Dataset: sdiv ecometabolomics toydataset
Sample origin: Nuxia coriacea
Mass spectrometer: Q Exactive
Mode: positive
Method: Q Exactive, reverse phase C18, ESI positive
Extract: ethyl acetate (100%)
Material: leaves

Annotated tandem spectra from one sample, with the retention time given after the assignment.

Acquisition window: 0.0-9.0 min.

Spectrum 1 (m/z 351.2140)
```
81.0704 / 29 (C6H9+)
91.0547 / 43 (C7H7+)
93.0705 / 43 (C7H9+)
95.0107 / 39 (C3H4NaO2+)
95.0860 / 38 (C7H11+)
105.0703 / 38 (C8H9+)
107.0864 / 29 (C8H11+)
121.0630 / 77 (C6H10NaO+)
133.1009 / 34 (C10H13+)
147.1170 / 33 (C11H15+)
163.1094 / 93 (C9H16NaO+)
204.1119 / 37
207.0990 / 459 (C10H16NaO3+)
222.1224 / 328
241.1935 / 29
259.2057 / 39
263.1258 / 49 (C13H20NaO4+ loss of C5H12O)
351.2140 / 1000 (C18H32NaO5+ (precursor))
```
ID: Likely formula C18H32O5 ([M+Na]+, ion C18H32NaO5+). Observed at 3.66 min.

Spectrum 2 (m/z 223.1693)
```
67.0551 / 307 (C5H7+)
79.0551 / 116 (C6H7+)
81.0342 / 155 (C5H5O+)
81.0706 / 929 (C6H9+)
91.0546 / 55 (C7H7+)
93.0704 / 131 (C7H9+)
95.0497 / 125
95.0861 / 1000 (C7H11+)
107.0860 / 103 (C8H11+)
109.1016 / 292 (C8H13+)
121.1014 / 105 (C9H13+)
131.0856 / 64
145.1011 / 73 (C11H13+ loss of C3H10O2)
149.0963 / 56 (C10H13O+ loss of C4H10O)
159.1171 / 54 (C12H15+ loss of C2H8O2)
163.1478 / 48 (C12H19+ loss of C2H4O2)
187.1482 / 73 (C14H19+ loss of 2 H2O)
223.1687 / 136 (C14H23O2+ (precursor))
```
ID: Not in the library, but it fragments like FA 18:3 offset by -56.0626 = -C4H8. Likely C14H22O2, observed as [M+H]+. Suggests C4H8 fewer (shorter chain). The formula is firmer than the structure. Observed at 3.46 min.

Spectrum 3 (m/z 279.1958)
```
55.0553 / 300 (C4H7+)
67.0552 / 554 (C5H7+)
69.0708 / 590 (C5H9+)
81.0707 / 736 (C6H9+)
83.0863 / 277 (C6H11+)
93.0706 / 293 (C7H9+)
95.0862 / 706 (C7H11+)
107.0861 / 475 (C8H11+)
109.1017 / 365 (C8H13+)
111.0446 / 699 (C6H7O2+)
121.1017 / 377 (C9H13+)
123.1171 / 383 (C9H15+)
125.0601 / 485 (C7H9O2+)
135.1172 / 358 (C10H15+)
149.1326 / 274 (C11H17+)
233.1899 / 604 (C16H25O+ loss of CH2O2)
251.2010 / 1000 (C16H27O2+ loss of CO)
279.1962 / 640 (C17H27O3+ (precursor))
```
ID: The ion is C17H27O3+. Observed at 3.89 min.

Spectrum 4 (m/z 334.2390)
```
67.0554 / 127 (C5H7+)
69.0709 / 43 (C5H9+)
79.0554 / 87 (C6H7+)
81.0710 / 155 (C6H9+)
91.0553 / 87 (C7H7+)
93.0708 / 148 (C7H9+)
95.0864 / 123 (C7H11+)
105.0708 / 147 (C8H9+)
107.0861 / 92 (C8H11+)
119.0865 / 151 (C9H11+)
121.1018 / 71 (C9H13+)
133.1018 / 136 (C10H13+)
159.1180 / 45 (C12H15+)
274.2176 / 43 (C18H28NO+ loss of C2H4O2)
275.2019 / 325 (C18H27O2+ loss of C2H5NO)
292.2280 / 233 (C18H30NO2+ loss of C2H2O)
316.2284 / 124 (C20H30NO2+ loss of H2O)
334.2397 / 1000 (C20H32NO3+ (precursor))
```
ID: The ion is C20H32NO3+. Observed at 4.43 min.

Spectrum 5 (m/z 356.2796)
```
55.0187 / 230 (C3H3O+)
67.0553 / 76 (C5H7+)
72.0726 / 44
93.0702 / 72 (C7H9+)
95.0863 / 297 (C7H11+)
109.1018 / 145 (C8H13+)
111.0808 / 1000 (C7H11O+)
119.0855 / 71 (C9H11+)
137.0961 / 295 (C9H13O+)
149.0965 / 71 (C10H13O+)
155.1068 / 84 (C9H15O2+)
163.1116 / 96 (C11H15O+)
165.0908 / 101 (C10H13O2+)
183.1015 / 54 (C10H15O3+)
201.1118 / 160
214.8656 / 51
275.2007 / 211 (C18H27O2+ loss of C2H11NO2)
293.2106 / 602
```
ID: The ion is C20H38NO4+. Observed at 3.73 min.

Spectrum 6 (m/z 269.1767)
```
57.0348 / 302
67.0556 / 573
69.0713 / 268
79.0555 / 380 (C6H7+)
81.0711 / 1000 (C6H9+)
83.0867 / 183 (C6H11+)
91.0554 / 217 (C7H7+)
93.0711 / 637 (C7H9+)
95.0867 / 250 (C7H11+)
97.0658 / 138 (C6H9O+)
107.0866 / 432 (C8H11+)
121.1021 / 239 (C9H13+)
131.0866 / 144 (C10H11+)
149.1336 / 443 (C11H17+)
155.1079 / 215 (C9H15O2+)
159.1180 / 203 (C12H15+)
195.1393 / 136 (C12H19O2+ loss of C3H6O2)
269.1765 / 828 (C15H25O4+ (precursor))
```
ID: The ion is C15H25O4+. Observed at 4.42 min.

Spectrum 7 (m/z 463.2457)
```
159.0786 / 1000 (C9H12NaO+)
177.0889 / 22
232.1077 / 518 (C12H17NaO3+•)
233.1153 / 41 (C12H18NaO3+)
463.2467 / 771 (C27H36NaO5+ (precursor))
```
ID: The ion is C27H36NaO5+. Another ion of the same compound would help confirm this. Observed at 4.60 min.

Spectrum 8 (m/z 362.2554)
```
55.0188 / 94 (C3H3O+)
55.0553 / 479 (C4H7+)
57.0345 / 230 (C3H5O+)
67.0552 / 348 (C5H7+)
69.0709 / 327 (C5H9+)
79.0552 / 1000 (C6H7+)
81.0708 / 709 (C6H9+)
83.0499 / 192 (C5H7O+)
83.0865 / 102 (C6H11+)
85.0291 / 262 (C4H5O2+)
91.0549 / 389 (C7H7+)
93.0707 / 502 (C7H9+)
95.0864 / 196 (C7H11+)
97.1022 / 82 (C7H13+)
107.0863 / 255 (C8H11+)
109.0656 / 78 (C7H9O+)
109.1018 / 90 (C8H13+)
139.1121 / 448 (C9H15O+)
```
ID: Likely formula C18H32O6 ([M+NH4]+, ion C18H36NO6+). Observed at 4.53 min.

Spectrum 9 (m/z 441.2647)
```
107.0860 / 65 (C8H11+)
121.1019 / 57 (C9H13+)
131.0858 / 51 (C10H11+)
133.1019 / 59 (C10H13+)
147.1174 / 46 (C11H15+)
149.0966 / 1000 (C10H13O+)
157.1018 / 44 (C12H13+)
171.1174 / 66 (C13H15+)
177.0914 / 78 (C11H13O2+)
179.1070 / 53 (C11H15O2+)
209.1174 / 122 (C12H17O3+)
295.1702 / 127 (C20H23O2+)
349.2168 / 146 (C24H29O2+ loss of C3H8O3)
363.2323 / 115 (C25H31O2+ loss of C2H6O3)
391.2279 / 81 (C26H31O3+ loss of CH6O2)
409.2381 / 186 (C26H33O4+ loss of CH4O)
423.2536 / 60 (C27H35O4+ loss of H2O)
441.2637 / 169 (C27H37O5+ (precursor))
```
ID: The ion is C27H37O5+. Observed at 4.61 min.
Possible structures for C27H36O5 [M+H]+ (probability): COC(=O)CC1C(C)(C)C(=O)C=CC1(C)C1CCC2(C)C(c3ccoc3)CC3OC32C1C (in silico), p=0.14; COC(=O)CC1C(C)(C)C(=O)C=C2OC3(C)C4=CCC(C5=COCC5)C4(C)CCC3C21C (in silico), p=0.03; none of these, p=0.83

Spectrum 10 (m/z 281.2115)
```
55.0552 / 193 (C4H7+)
67.0552 / 635 (C5H7+)
69.0709 / 344 (C5H9+)
79.0551 / 296 (C6H7+)
81.0707 / 746 (C6H9+)
83.0864 / 333 (C6H11+)
93.0706 / 492 (C7H9+)
95.0863 / 690 (C7H11+)
97.1018 / 250 (C7H13+)
107.0860 / 204 (C8H11+)
109.1017 / 448 (C8H13+)
121.1016 / 465 (C9H13+)
123.1174 / 162 (C9H15+)
133.1016 / 182 (C10H13+)
135.1171 / 481 (C10H15+)
235.2057 / 170 (C16H27O+ loss of CH2O2)
263.2020 / 167 (C17H27O2+ loss of H2O)
281.2113 / 1000 (C17H29O3+ (precursor))
```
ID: The ion is C17H29O3+. Observed at 3.63 min.

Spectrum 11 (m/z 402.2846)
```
67.0550 / 742 (C5H7+)
79.0549 / 813 (C6H7+)
81.0706 / 653 (C6H9+)
91.0548 / 582 (C7H7+)
93.0704 / 1000 (C7H9+)
95.0861 / 475 (C7H11+)
105.0703 / 621 (C8H9+)
107.0858 / 478 (C8H11+)
109.1014 / 370 (C8H13+)
119.0856 / 554 (C9H11+)
121.1014 / 493 (C9H13+)
131.0857 / 350 (C10H11+)
133.1013 / 633 (C10H13+)
145.1011 / 351 (C11H13+)
147.1168 / 562 (C11H15+)
159.1170 / 322 (C12H15+)
259.2053 / 628 (C18H27O+)
351.2520 / 582
```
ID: Likely formula C21H36O6 ([M+NH4]+, ion C21H40NO6+). Observed at 4.12 min.

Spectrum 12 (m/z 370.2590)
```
67.0550 / 136 (C5H7+)
79.0550 / 127 (C6H7+)
81.0705 / 236 (C6H9+)
91.0547 / 245 (C7H7+)
95.0500 / 457 (C6H7O+)
95.0860 / 118 (C7H11+)
105.0702 / 122 (C8H9+)
107.0496 / 336 (C7H7O+)
109.0651 / 117 (C7H9O+)
119.0860 / 229 (C9H11+)
122.0728 / 131 (C8H10O+•)
135.0805 / 133 (C9H11O+)
137.0964 / 353 (C9H13O+)
147.0802 / 140 (C10H11O+)
233.1534 / 389
290.1883 / 240 (C18H26O3+•)
291.1938 / 188
325.2013 / 1000 (C18H29O5+ loss of C2H7N)
```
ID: The ion is C20H36NO5+. Observed at 3.66 min.

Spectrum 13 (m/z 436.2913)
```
55.0553 / 529 (C4H7+)
57.0346 / 336 (C3H5O+)
67.0553 / 1000 (C5H7+)
79.0550 / 470 (C6H7+)
81.0343 / 268 (C5H5O+)
81.0707 / 448 (C6H9+)
83.0865 / 273 (C6H11+)
91.0550 / 555 (C7H7+)
93.0706 / 670 (C7H9+)
95.0862 / 420 (C7H11+)
105.0704 / 270 (C8H9+)
109.1017 / 380 (C8H13+)
119.0860 / 406 (C9H11+)
121.1019 / 348 (C9H13+)
229.1432 / 291 (C12H21O4+)
241.1445 / 349
259.2065 / 264 (C18H27O+)
351.2528 / 593
```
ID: Likely formula C21H38O8 ([M+NH4]+, ion C21H42NO8+). Another ion of the same compound would help confirm this. Observed at 3.53 min.

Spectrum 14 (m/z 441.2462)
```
96.0188 / 25
97.0263 / 57 (C3H6NaO2+)
113.0210 / 54 (C3H6NaO3+)
156.0392 / 98
169.0472 / 163 (C6H10NaO4+)
211.0939 / 25
269.1359 / 20
279.1566 / 94 (C14H24NaO4+)
281.1356 / 830 (C13H22NaO5+)
295.1517 / 179 (C14H24NaO5+)
353.1570 / 68 (C16H26NaO7+ loss of C5H12O)
407.2393 / 211
441.2458 / 1000 (C21H38NaO8+ (precursor))
```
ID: Likely formula C21H38O8 ([M+Na]+, ion C21H38NaO8+). Observed at 3.53 min.

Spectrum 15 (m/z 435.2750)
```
55.0553 / 57 (C4H7+)
67.0551 / 50 (C5H7+)
69.0709 / 138 (C5H9+)
81.0708 / 92 (C6H9+)
83.0864 / 104 (C6H11+)
95.0863 / 110 (C7H11+)
97.1019 / 136 (C7H13+)
109.1019 / 64 (C8H13+)
111.1173 / 62 (C8H15+)
119.0496 / 60 (C8H7O+)
121.1016 / 71 (C9H13+)
135.1173 / 74 (C10H15+)
147.0444 / 1000 (C9H7O2+)
165.0550 / 200 (C9H9O3+)
217.1953 / 112 (C16H25+)
235.2059 / 136 (C16H27O+)
253.2165 / 159 (C16H29O2+)
271.2278 / 50 (C16H31O3+)
```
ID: Likely formula C25H38O6 ([M+H]+, ion C25H39O6+). Observed at 3.94 min.

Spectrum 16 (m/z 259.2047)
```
91.0545 / 102 (C7H7+)
105.0700 / 447 (C8H9+)
117.0698 / 529 (C9H9+)
119.0851 / 296 (C9H11+)
129.0692 / 91
131.0853 / 366 (C10H11+)
133.1010 / 434 (C10H13+)
143.0852 / 258 (C11H11+)
145.1009 / 289 (C11H13+)
147.1162 / 284
159.1166 / 1000 (C12H15+)
161.1327 / 75 (C12H17+ loss of C6H10O)
171.1163 / 243
173.1319 / 538
185.1318 / 184
199.1486 / 179 (C15H19+ loss of C3H8O)
241.1942 / 261
259.2052 / 532 (C18H27O+ (precursor))
```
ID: The ion is C18H27O+. Observed at 4.28 min.

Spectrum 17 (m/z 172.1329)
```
55.0551 / 38
59.0499 / 44 (C3H7O+)
67.0550 / 700 (C5H7+)
71.9299 / 41
81.0706 / 76 (C6H9+ loss of C3H9NO2)
83.0862 / 87 (C6H11+ loss of C3H7NO2)
89.9403 / 232
94.0326 / 100
95.0863 / 66 (C7H11+ loss of C2H7NO2)
107.9507 / 153
109.1014 / 1000 (C8H13+ loss of CH5NO2)
111.0807 / 41 (C7H11O+ loss of C2H7NO)
119.0857 / 70 (C9H11+ loss of 2 H2O + NH3)
125.9608 / 79
130.9663 / 240
137.0959 / 43 (C9H13O+ loss of H2O + NH3)
148.9769 / 582
155.1067 / 123 (C9H15O2+ loss of NH3)
```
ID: Likely formula C9H14O2 ([M+NH4]+, ion C9H18NO2+). Observed at 4.57 min.

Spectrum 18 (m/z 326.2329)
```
55.0554 / 396 (C4H7+)
57.0349 / 272
67.0554 / 653 (C5H7+)
69.0710 / 393 (C5H9+)
71.0503 / 646 (C4H7O+)
79.0553 / 773 (C6H7+)
81.0709 / 1000 (C6H9+)
83.0502 / 527 (C5H7O+)
91.0553 / 671 (C7H7+)
93.0708 / 817 (C7H9+)
95.0500 / 272 (C6H7O+)
95.0864 / 475 (C7H11+)
105.0708 / 576 (C8H9+)
107.0866 / 407 (C8H11+)
109.0659 / 314 (C7H9O+)
119.0863 / 472 (C9H11+)
121.1019 / 316 (C9H13+)
133.1023 / 268 (C10H13+)
```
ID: The ion is C18H32NO4+. Observed at 3.37 min.

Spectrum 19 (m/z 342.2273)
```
55.0553 / 233 (C4H7+)
67.0554 / 825 (C5H7+)
69.0346 / 430 (C4H5O+)
69.0709 / 399 (C5H9+)
79.0552 / 532 (C6H7+)
81.0710 / 1000 (C6H9+)
85.0660 / 557 (C5H9O+)
91.0551 / 535 (C7H7+)
93.0708 / 471 (C7H9+)
95.0500 / 321 (C6H7O+)
95.0864 / 347 (C7H11+)
97.0657 / 370 (C6H9O+)
98.0972 / 230
105.0709 / 427 (C8H9+)
107.0864 / 246 (C8H11+)
119.0861 / 239 (C9H11+)
212.1662 / 249 (C12H22NO2+)
342.2303 / 415 (C18H32NO5+ (precursor))
```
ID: The ion is C18H32NO5+. Observed at 3.58 min.

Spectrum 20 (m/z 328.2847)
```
60.0453 / 127 (C2H6NO+)
74.0609 / 1000 (C3H8NO+)
95.0858 / 31 (C7H11+)
328.2849 / 214 (C19H38NO3+ (precursor))
```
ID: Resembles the [M+H]+ spectrum of 3-hydroxyhexadecanoyl serine (CCCCCCCCCCCCCC(O)CC(=O)NC(CO)C(=O)O, m/z 360.2744); the precursor differs by -O2. Formula C19H37NO3, [M+H]+. Most simply two oxygens fewer, position undetermined. The link is tentative. Observed at 4.11 min.

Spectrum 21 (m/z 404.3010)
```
67.0551 / 853 (C5H7+)
69.0708 / 240 (C5H9+)
79.0551 / 517 (C6H7+)
81.0707 / 1000 (C6H9+)
91.0549 / 310 (C7H7+)
93.0706 / 815 (C7H9+)
95.0862 / 635 (C7H11+)
105.0703 / 237 (C8H9+)
107.0861 / 397 (C8H11+)
109.1016 / 291 (C8H13+)
121.1013 / 433 (C9H13+)
131.0858 / 252 (C10H11+)
135.1171 / 431 (C10H15+)
149.1329 / 393 (C11H17+)
243.2101 / 284
261.2214 / 926 (C18H29O+)
269.1753 / 318
353.2689 / 537
```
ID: Likely formula C21H38O6 ([M+NH4]+, ion C21H42NO6+). Observed at 4.36 min.

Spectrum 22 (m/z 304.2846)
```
56.0505 / 71 (C3H6N+)
57.0708 / 53 (C4H9+)
58.0660 / 44 (C3H8N+)
69.0344 / 48 (C4H5O+)
71.0863 / 39 (C5H11+)
74.0609 / 100 (C3H8NO+)
88.0764 / 222 (C4H10NO+)
113.0601 / 665 (C6H9O2+)
118.0863 / 53 (C5H12NO2+)
122.0815 / 79 (C4H12NO3+)
256.2635 / 435 (C16H34NO+ loss of CH4O2)
286.2753 / 29 (C17H36NO2+ loss of H2O)
304.2846 / 1000 (C17H38NO3+ (precursor))
```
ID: The ion is C17H38NO3+. Likely class: Organonitrogen compounds. Observed at 3.73 min.

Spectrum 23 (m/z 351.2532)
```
67.0551 / 227 (C5H7+)
79.0550 / 393 (C6H7+)
81.0706 / 275 (C6H9+)
91.0548 / 253 (C7H7+)
93.0705 / 521 (C7H9+)
95.0861 / 205 (C7H11+)
105.0703 / 360 (C8H9+)
107.0860 / 357 (C8H11+)
119.0859 / 378 (C9H11+)
121.1016 / 268 (C9H13+)
133.1013 / 457 (C10H13+)
135.1170 / 294 (C10H15+)
147.1169 / 432 (C11H15+)
149.1330 / 188 (C11H17+)
161.1327 / 227 (C12H17+)
241.1952 / 192 (C18H25+)
259.2058 / 793 (C18H27O+ loss of C3H8O3)
351.2529 / 1000 (C21H35O4+ (precursor))
```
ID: The ion is C21H35O4+. Observed at 4.10 min.

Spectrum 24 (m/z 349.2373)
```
67.0551 / 194 (C5H7+)
79.0549 / 174 (C6H7+)
81.0706 / 250 (C6H9+)
91.0548 / 166 (C7H7+)
93.0705 / 219 (C7H9+)
95.0860 / 177 (C7H11+)
105.0703 / 274 (C8H9+)
107.0859 / 159 (C8H11+)
119.0857 / 200 (C9H11+)
121.1014 / 120 (C9H13+)
131.0856 / 215 (C10H11+)
133.1013 / 215 (C10H13+)
145.1012 / 213 (C11H13+)
147.1167 / 145 (C11H15+)
159.1169 / 172 (C12H15+)
257.1902 / 211 (C18H25O+ loss of C3H8O3)
275.2000 / 237
349.2374 / 1000 (C21H33O4+ (precursor))
```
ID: The ion is C21H33O4+. Observed at 4.15 min.
Possible structures for C21H34O5 [M+H-H2O]+ (probability): CCC=CCC1C(=O)C=CC1CCCCCCCC(=O)OCC(O)CO, p=0.38; none of these, p=0.62
